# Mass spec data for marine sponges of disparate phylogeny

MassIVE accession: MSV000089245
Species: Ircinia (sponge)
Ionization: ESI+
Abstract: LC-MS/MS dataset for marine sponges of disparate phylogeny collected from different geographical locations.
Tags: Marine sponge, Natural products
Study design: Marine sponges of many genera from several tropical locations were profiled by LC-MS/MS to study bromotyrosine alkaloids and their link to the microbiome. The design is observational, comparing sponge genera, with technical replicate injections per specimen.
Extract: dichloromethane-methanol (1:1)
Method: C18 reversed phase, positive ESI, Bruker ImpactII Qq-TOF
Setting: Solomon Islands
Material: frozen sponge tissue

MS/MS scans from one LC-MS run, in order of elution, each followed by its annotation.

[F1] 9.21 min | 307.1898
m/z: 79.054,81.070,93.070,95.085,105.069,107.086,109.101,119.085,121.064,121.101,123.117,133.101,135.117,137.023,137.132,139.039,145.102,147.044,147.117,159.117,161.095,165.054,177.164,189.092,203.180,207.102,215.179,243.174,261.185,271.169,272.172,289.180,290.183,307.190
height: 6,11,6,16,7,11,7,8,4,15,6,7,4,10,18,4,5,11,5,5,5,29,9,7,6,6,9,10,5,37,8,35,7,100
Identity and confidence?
Ion formula C18H27O4+; adduct and structure open.

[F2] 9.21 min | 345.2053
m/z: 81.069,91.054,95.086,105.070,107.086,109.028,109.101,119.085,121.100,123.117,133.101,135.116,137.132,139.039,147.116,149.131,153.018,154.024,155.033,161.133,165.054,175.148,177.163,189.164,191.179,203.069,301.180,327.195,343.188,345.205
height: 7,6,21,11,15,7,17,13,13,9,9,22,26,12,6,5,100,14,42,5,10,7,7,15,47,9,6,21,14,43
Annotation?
Ion formula C21H29O4+; adduct and structure open.

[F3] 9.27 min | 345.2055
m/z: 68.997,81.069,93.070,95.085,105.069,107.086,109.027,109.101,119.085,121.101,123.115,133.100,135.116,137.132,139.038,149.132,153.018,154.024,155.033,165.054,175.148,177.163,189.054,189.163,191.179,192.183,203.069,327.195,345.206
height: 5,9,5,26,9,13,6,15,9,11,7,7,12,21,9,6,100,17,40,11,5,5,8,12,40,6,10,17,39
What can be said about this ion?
Ion formula C21H29O4+; adduct and structure open.

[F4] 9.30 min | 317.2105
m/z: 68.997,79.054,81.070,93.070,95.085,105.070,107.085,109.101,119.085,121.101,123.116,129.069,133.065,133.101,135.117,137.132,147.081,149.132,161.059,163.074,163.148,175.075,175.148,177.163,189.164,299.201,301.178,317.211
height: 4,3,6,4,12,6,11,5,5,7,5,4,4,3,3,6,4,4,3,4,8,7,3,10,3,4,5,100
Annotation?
Ion formula C20H29O3+; adduct and structure open.

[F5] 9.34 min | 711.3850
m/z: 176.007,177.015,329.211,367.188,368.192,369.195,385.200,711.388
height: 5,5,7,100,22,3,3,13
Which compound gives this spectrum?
Ion formula C42H56NaO8+; adduct and structure open. Likely class: Prenol lipids.

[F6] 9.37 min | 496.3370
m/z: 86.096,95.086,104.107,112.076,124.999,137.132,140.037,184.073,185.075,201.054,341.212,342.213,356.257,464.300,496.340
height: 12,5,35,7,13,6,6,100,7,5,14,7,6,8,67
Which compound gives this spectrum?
Level 3: LPC 16:0 | C24H50NO7P | [M+H]+.

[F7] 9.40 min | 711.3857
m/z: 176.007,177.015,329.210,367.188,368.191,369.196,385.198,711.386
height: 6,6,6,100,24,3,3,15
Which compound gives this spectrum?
Ion formula C42H56NaO8+; adduct and structure open. Likely class: Prenol lipids.

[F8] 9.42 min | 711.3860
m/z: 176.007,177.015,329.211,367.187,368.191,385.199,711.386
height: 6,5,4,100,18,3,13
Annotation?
Ion formula C42H56NaO8+; adduct and structure open. Likely class: Prenol lipids.

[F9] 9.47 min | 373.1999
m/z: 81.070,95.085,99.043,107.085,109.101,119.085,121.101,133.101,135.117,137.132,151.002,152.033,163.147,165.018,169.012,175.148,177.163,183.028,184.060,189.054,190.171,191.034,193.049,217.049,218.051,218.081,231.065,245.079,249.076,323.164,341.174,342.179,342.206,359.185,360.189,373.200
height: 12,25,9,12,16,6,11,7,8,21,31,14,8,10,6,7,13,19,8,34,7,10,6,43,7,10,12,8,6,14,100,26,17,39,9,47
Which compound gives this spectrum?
Ion formula C22H29O5+; adduct and structure open.

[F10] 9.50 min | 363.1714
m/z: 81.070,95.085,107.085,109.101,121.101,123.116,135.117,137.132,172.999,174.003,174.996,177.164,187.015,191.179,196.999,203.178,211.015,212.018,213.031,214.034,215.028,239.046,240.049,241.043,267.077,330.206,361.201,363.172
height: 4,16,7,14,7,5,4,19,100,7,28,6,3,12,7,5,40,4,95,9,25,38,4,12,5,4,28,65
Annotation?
Ion formula C21H28ClO3+; adduct and structure open.

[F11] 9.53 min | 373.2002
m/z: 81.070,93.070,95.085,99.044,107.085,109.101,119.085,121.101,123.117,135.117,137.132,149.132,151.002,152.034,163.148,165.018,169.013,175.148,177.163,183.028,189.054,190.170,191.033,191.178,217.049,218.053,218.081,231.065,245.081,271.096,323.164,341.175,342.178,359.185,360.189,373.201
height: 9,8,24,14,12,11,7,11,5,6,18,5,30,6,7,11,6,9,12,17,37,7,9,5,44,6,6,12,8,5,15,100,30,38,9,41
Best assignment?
Ion formula C22H29O5+; adduct and structure open.

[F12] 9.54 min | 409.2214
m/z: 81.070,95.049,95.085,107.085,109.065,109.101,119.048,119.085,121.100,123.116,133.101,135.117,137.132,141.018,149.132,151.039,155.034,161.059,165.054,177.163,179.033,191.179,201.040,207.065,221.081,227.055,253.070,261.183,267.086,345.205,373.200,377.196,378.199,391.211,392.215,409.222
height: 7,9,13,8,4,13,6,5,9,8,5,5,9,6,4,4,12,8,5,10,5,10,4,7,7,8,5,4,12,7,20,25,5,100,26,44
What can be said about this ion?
Likely formula C22H32O7 ([M+H]+, ion C22H33O7+).

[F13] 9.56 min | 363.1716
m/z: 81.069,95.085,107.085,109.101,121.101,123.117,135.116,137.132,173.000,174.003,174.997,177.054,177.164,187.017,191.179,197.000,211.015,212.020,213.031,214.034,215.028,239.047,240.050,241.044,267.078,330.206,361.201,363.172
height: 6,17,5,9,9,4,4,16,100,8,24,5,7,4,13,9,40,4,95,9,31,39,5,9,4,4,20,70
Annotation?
Ion formula C21H28ClO3+; adduct and structure open.

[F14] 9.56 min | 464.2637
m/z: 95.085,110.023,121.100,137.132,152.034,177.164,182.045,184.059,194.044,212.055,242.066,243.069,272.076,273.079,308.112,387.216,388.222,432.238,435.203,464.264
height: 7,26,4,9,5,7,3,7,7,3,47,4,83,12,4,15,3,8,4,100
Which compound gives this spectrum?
Ion formula C25H38NO7+; adduct and structure open. Another ion of the same compound would help confirm this.

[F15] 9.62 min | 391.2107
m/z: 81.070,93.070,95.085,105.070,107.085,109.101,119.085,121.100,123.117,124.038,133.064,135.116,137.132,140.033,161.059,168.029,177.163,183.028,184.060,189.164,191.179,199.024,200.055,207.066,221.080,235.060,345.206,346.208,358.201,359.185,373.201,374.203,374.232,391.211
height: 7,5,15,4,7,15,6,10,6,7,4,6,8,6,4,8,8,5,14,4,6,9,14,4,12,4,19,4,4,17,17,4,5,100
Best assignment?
Ion formula C22H31O6+; adduct and structure open.

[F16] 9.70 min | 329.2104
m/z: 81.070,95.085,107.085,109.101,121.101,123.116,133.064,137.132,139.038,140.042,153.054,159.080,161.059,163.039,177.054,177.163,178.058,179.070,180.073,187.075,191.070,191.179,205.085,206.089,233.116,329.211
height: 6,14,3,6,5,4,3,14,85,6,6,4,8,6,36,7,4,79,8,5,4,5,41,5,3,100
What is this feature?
Ion formula C21H29O3+; adduct and structure open.

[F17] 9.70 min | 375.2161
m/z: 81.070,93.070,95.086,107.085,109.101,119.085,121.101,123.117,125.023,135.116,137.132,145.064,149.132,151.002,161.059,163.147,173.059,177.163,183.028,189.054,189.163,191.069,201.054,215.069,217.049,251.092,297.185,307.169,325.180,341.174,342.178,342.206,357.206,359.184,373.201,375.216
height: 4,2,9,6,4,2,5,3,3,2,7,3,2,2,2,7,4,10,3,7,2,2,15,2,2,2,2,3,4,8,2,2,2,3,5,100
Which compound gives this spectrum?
Ion formula C22H31O5+; adduct and structure open.

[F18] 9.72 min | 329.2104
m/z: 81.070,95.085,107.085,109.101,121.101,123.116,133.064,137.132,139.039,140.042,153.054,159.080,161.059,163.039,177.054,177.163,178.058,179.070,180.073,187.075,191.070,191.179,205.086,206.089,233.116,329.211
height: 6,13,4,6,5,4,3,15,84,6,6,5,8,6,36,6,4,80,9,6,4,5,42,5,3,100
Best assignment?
Ion formula C21H29O3+; adduct and structure open.
